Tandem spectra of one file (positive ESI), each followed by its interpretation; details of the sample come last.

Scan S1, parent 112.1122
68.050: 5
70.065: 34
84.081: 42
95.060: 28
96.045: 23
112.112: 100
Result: Composition C7H14N+; not identified further. Possibly formed in the source. tR 704 s. CE 30.
Fragment ions: m/z 68.050 C4H6N+ (loss of C3H8); m/z 70.065 C4H8N+ (loss of C3H6); m/z 84.081 C5H10N+ (loss of C2H4); m/z 112.112 precursor

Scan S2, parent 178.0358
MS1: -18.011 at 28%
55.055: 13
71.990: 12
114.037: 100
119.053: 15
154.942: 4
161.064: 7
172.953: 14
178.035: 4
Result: [M+H]+ of C6H11NOS2: sulforaphane, C[S+]([O-])CCCCN=C=S, or an isomer much like it. tR 704 s. CE 30.
Possible structures for C6H11NOS2 [M+H]+ (probability): sulforaphane, C[S+]([O-])CCCCN=C=S, p=0.46; not listed, p=0.54
Fragment ions: m/z 55.055 C4H7+; m/z 71.990 C2H2NS+; m/z 114.037 C5H8NS+ (loss of CH4OS); m/z 119.053 C5H11OS+ (loss of CHNS); m/z 178.035 precursor

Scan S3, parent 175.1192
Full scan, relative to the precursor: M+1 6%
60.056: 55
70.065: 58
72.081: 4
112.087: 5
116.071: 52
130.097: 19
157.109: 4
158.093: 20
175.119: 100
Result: Level 2: Arginine | C6H14N4O2 | [M+H]+ | NC(N)=NCCCC(N)C(=O)O. tR 704 s. CE 30.
Fragment ions: m/z 70.065 C4H8N+; m/z 72.081 C4H10N+; m/z 112.087 C5H10N3+ (loss of CH5NO2); m/z 116.071 C5H10NO2+ (piece *CCCC(N)C(=O)O); m/z 130.097 C5H12N3O+ (loss of CH3NO); m/z 157.109 C6H13N4O+ (loss of H2O); m/z 158.093 C6H12N3O2+ (loss of NH3); m/z 175.119 precursor

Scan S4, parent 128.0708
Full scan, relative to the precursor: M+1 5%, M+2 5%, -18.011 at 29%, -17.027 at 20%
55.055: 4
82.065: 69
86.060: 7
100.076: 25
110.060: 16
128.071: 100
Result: Composition C6H10NO2+; not identified further. tR 704 s. CE 30.
Fragment ions: m/z 55.055 C4H7+ (loss of C2H3NO2); m/z 82.065 C5H8N+ (loss of CH2O2); m/z 86.060 C4H8NO+ (loss of C2H2O); m/z 100.076 C5H10NO+ (loss of CO); m/z 110.060 C6H8NO+ (loss of H2O); m/z 128.071 precursor

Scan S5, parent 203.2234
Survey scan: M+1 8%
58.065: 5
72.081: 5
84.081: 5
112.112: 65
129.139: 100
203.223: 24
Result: [M+H]+, C10H26N4, NCCCNCCCCNCCCN, Spermine [level 2] Stereochemistry is not determined. tR 703 s. CE 30.
Fragment ions: m/z 58.065 C3H8N+; m/z 72.081 C4H10N+; m/z 84.081 C5H10N+; m/z 129.139 C7H17N2+ (piece *CCCCNCCCN); m/z 203.223 precursor

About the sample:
Organism: Arabidopsis thaliana
Mass spectrometer: Thermo Q Exactive HF hybrid Orbitrap
Material: plant tissue
Method: HILIC amide, positive mode
Project: Arabidopsis Nit1 knockout metabolomics
Accession: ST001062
